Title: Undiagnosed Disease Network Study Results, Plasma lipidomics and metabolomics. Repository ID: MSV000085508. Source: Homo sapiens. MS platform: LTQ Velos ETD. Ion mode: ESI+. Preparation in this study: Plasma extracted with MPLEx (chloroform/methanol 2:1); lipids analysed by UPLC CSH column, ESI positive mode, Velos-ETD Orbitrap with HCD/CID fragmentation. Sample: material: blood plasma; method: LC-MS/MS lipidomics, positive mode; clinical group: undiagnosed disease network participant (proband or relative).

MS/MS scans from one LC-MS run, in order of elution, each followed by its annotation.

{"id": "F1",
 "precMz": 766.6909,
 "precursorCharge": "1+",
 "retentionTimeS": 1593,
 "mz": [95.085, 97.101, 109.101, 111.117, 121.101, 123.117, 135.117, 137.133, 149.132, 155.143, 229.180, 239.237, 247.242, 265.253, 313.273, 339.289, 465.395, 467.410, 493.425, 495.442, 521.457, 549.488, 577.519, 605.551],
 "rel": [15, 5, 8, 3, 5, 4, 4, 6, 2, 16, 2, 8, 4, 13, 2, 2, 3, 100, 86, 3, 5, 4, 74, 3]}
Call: Main product ions: 493.425 C31H57O4+, 467.410 C29H55O4+. [M+NH4]+ of TG 44:1, C47H88O6 (rule-based lipid annotation).

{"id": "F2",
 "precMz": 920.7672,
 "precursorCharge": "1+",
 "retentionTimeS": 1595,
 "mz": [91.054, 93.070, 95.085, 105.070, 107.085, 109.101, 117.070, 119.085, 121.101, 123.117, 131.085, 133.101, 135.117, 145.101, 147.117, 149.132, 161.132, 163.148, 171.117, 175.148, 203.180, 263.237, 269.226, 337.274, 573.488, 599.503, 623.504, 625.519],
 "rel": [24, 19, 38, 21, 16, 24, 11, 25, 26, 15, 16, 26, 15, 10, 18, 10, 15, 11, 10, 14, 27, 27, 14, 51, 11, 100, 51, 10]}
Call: Fragment formulas: 623.504 C41H67O4+, 599.503 C39H67O4+, 337.274 C21H37O3+. triacylglycerol; TG 56:8; C59H98O6; [M+NH4]+.

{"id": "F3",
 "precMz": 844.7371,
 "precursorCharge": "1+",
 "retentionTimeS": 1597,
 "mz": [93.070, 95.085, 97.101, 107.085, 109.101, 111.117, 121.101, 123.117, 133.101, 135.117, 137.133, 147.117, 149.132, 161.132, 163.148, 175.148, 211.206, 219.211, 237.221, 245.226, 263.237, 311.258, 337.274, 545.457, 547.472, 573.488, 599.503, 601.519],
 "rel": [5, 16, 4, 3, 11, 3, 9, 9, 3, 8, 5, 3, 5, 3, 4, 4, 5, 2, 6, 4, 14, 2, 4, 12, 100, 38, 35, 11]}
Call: Fragment formulas: 599.503 C39H67O4+, 573.488 C37H65O4+, 547.472 C35H63O4+, 95.085 C7H11+. Lipid: TG 50:4 (C53H94O6, [M+NH4]+).

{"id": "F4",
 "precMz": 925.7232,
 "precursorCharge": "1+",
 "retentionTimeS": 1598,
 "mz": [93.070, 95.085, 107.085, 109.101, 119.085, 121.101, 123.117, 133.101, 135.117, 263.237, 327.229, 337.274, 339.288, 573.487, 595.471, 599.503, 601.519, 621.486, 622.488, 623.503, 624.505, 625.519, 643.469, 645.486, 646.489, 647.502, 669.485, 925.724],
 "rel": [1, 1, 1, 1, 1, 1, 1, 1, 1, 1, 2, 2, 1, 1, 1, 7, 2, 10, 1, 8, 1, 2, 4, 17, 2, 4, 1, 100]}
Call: Fragment formulas: 625.519 C41H69O4+, 337.274 C21H37O3+, 327.229 C20H32NaO2+. Likely formula C59H98O6 ([M+Na]+, ion C59H98NaO6+).

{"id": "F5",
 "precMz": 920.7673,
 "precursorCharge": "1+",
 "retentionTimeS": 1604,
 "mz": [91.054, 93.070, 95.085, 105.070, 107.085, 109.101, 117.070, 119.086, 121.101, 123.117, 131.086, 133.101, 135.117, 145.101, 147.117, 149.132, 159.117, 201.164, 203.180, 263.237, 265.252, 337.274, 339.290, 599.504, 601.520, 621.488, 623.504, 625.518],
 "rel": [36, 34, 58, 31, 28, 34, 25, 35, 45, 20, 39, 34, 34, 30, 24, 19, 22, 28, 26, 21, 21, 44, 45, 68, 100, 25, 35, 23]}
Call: Main product ions: 601.520 C39H69O4+, 599.504 C39H67O4+. triacylglycerol; TG 56:8; C59H98O6; [M+NH4]+.

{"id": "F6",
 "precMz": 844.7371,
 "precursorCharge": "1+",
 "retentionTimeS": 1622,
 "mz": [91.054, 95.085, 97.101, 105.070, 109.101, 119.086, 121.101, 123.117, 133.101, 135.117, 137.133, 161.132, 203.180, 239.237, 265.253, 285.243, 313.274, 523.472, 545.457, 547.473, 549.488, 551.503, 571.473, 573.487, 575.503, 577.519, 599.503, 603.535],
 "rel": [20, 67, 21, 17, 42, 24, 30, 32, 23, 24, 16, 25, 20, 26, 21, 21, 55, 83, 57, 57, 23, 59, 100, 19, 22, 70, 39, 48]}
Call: Fragments: 577.519 C37H69O4+, 571.473 C37H63O4+, 523.472 C33H63O4+, 95.085 C7H11+. Level 3: TG 50:4 | C53H94O6 | [M+NH4]+. Sum composition; the individual chains are not resolved.

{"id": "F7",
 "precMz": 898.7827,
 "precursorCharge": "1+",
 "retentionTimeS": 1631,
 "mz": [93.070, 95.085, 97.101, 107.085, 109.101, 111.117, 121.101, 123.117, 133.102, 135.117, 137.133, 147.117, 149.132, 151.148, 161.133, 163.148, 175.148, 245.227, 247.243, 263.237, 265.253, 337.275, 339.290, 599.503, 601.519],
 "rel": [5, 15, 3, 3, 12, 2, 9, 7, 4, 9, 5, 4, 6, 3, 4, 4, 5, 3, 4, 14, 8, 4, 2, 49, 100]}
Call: Assigned ions: 601.519 C39H69O4+, 599.503 C39H67O4+, 263.237 C18H31O+, 95.085 C7H11+. [M+NH4]+ of TG 54:5, C57H100O6 (rule-based lipid annotation).

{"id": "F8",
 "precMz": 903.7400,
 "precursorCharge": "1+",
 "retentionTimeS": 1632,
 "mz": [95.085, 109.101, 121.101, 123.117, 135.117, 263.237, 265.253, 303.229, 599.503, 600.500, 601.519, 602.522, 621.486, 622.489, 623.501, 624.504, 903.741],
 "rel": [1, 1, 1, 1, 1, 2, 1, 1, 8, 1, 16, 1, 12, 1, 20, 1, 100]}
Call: Main product ions: 601.519 C39H69O4+, 263.237 C18H31O+. Likely formula C57H100O6 ([M+Na]+, ion C57H100NaO6+).

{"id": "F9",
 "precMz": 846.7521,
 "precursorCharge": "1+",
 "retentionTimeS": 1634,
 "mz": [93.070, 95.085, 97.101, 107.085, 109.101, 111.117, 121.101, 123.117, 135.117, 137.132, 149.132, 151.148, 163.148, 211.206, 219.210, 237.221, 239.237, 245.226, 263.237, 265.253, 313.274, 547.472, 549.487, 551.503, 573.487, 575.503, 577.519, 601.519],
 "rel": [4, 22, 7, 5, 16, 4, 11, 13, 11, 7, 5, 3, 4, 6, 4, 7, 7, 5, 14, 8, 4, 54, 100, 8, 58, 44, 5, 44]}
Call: Main product ions: 601.519 C39H69O4+, 573.487 C37H65O4+, 549.487 C35H65O4+, 547.472 C35H63O4+. [M+NH4]+ of TG 50:3, C53H96O6 (rule-based lipid annotation).

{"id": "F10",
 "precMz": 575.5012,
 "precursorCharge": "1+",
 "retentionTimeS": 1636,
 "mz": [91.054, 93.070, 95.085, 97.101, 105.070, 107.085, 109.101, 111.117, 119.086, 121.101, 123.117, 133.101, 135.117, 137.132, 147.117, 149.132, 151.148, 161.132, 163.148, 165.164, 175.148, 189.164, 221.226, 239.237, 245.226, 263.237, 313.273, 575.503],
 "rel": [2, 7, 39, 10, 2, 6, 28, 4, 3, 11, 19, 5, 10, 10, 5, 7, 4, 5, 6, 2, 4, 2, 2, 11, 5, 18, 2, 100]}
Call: Main product ions: 263.237 C18H31O+, 123.117 C9H15+, 109.101 C8H13+, 95.085 C7H11+. Likely formula C37H68O5 ([M+H-H2O]+, ion C37H67O4+).

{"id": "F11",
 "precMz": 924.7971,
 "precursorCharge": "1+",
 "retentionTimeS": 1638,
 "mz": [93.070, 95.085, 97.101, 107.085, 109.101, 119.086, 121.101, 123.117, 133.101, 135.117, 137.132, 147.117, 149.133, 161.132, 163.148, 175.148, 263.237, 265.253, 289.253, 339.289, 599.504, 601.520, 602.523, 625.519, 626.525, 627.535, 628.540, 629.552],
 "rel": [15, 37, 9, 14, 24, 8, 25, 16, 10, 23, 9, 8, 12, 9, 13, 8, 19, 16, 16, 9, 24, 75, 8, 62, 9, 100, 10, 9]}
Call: Fragment formulas: 627.535 C41H71O4+, 625.519 C41H69O4+, 601.520 C39H69O4+, 599.504 C39H67O4+, 121.101 C9H13+, 95.085 C7H11+. Level 3: TG 56:6 | C59H102O6 | [M+NH4]+. Sum composition; the individual chains are not resolved.

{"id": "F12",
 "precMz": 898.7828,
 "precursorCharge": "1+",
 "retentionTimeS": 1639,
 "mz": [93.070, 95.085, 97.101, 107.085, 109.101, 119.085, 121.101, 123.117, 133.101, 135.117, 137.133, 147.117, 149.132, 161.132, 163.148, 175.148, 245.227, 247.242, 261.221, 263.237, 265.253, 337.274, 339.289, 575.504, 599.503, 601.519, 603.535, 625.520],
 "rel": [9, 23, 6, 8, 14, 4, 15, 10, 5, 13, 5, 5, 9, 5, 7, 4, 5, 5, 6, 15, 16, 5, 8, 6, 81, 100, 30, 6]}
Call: Fragment formulas: 603.535 C39H71O4+, 601.519 C39H69O4+, 599.503 C39H67O4+, 265.253 C18H33O+, 121.101 C9H13+, 95.085 C7H11+. Level 3: TG 54:5 | C57H100O6 | [M+NH4]+.

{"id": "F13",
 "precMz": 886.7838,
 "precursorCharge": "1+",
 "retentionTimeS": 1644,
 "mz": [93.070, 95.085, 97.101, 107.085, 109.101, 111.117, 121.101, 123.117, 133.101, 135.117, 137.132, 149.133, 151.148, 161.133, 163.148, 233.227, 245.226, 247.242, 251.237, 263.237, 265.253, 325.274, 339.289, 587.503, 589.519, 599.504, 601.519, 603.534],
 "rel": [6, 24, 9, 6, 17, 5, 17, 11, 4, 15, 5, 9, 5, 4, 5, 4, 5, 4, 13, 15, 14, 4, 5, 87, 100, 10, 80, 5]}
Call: Main product ions: 589.519 C38H69O4+, 587.503 C38H67O4+. Level 3: TG 53:4 | C56H100O6 | [M+NH4]+.

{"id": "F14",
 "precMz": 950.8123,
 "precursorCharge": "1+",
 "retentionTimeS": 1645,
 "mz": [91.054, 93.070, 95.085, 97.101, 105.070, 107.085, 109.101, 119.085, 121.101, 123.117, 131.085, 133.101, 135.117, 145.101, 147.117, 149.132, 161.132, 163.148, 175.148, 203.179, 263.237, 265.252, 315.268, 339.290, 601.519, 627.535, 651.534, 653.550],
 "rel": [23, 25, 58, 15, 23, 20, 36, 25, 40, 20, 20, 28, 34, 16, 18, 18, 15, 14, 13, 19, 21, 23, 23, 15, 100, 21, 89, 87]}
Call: Fragment formulas: 653.550 C43H73O4+, 651.534 C43H71O4+, 601.519 C39H69O4+. Level 3: TG 58:7 | C61H104O6 | [M+NH4]+.

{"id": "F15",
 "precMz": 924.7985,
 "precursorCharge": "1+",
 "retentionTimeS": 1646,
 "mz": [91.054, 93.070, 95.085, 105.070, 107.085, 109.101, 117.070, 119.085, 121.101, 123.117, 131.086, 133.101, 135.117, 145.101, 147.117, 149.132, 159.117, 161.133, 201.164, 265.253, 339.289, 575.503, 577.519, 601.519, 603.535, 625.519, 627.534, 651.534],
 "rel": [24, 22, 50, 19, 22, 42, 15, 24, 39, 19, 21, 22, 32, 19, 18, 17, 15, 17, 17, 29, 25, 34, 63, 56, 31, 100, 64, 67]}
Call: Fragments: 651.534 C43H71O4+, 627.534 C41H71O4+, 625.519 C41H69O4+, 577.519 C37H69O4+. triacylglycerol; TG 56:6; C59H102O6; [M+NH4]+.

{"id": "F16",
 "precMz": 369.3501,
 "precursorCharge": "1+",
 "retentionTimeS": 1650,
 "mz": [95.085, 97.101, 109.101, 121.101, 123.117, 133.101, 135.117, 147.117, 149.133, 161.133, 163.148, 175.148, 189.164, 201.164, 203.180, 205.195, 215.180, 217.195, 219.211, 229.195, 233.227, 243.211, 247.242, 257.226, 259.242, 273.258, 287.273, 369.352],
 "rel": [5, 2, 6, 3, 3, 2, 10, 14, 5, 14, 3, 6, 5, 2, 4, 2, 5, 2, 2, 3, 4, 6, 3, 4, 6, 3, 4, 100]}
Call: Main product ions: 161.133 C12H17+, 147.117 C11H15+, 135.117 C10H15+. Ion formula C27H45+; adduct and structure open.

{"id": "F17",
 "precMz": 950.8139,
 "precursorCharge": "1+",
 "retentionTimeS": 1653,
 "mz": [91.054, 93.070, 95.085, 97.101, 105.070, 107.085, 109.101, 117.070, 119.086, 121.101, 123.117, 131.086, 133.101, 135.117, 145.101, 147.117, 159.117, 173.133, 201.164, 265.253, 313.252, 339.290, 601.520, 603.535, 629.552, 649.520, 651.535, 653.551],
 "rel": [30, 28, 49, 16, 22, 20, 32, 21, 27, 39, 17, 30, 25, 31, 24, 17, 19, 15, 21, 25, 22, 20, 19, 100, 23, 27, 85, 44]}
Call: Assigned ions: 651.535 C43H71O4+, 603.535 C39H71O4+. Ion formula C61H108NO6+; adduct and structure open.

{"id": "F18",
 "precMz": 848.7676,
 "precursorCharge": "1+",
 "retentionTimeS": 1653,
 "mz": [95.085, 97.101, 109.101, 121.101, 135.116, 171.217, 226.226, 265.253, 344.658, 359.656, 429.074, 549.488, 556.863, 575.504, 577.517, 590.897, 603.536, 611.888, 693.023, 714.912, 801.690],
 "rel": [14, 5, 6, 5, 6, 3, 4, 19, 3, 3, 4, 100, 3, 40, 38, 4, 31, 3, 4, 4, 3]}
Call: triacylglycerol; TG 50:2; C53H98O6; [M+NH4]+.

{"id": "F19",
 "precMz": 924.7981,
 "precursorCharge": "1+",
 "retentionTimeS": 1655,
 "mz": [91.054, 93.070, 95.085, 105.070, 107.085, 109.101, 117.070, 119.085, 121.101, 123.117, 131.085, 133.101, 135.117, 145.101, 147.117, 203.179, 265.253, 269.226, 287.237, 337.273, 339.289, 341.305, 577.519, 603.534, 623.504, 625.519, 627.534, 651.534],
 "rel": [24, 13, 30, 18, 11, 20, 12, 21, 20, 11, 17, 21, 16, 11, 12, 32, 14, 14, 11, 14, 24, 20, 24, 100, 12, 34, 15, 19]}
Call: Assigned ions: 625.519 C41H69O4+, 603.534 C39H71O4+. [M+NH4]+ of TG 56:6, C59H102O6 (rule-based lipid annotation).

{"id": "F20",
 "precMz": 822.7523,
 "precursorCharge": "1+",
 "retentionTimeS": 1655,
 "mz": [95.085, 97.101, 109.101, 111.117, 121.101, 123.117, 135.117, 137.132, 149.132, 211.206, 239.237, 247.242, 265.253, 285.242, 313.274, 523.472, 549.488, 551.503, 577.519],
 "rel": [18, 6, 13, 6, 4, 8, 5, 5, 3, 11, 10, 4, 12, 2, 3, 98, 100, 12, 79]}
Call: Assigned ions: 577.519 C37H69O4+, 549.488 C35H65O4+, 523.472 C33H63O4+, 265.253 C18H33O+, 109.101 C8H13+, 95.085 C7H11+. Lipid: TG 48:1 (C51H96O6, [M+NH4]+).

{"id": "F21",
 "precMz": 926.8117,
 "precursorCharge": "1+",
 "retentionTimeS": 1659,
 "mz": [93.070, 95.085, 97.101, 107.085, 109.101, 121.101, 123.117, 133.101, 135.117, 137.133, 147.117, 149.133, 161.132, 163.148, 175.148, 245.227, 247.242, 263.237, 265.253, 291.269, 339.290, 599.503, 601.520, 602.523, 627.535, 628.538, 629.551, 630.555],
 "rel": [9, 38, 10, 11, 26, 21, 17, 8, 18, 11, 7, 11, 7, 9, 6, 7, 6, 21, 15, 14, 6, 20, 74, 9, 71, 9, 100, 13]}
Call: Fragments: 629.551 C41H73O4+, 627.535 C41H71O4+, 601.520 C39H69O4+. Lipid: TG 56:5 (C59H104O6, [M+NH4]+).

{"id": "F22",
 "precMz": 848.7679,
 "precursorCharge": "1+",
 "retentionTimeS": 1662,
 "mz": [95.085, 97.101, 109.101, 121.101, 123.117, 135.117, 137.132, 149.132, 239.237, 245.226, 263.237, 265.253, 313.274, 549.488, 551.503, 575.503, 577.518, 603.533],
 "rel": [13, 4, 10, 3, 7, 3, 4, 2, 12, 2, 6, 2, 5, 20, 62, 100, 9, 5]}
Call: Fragments: 575.503 C37H67O4+, 551.503 C35H67O4+, 549.488 C35H65O4+, 239.237 C16H31O+, 109.101 C8H13+, 95.085 C7H11+. triacylglycerol; TG 50:2; C53H98O6; [M+NH4]+.
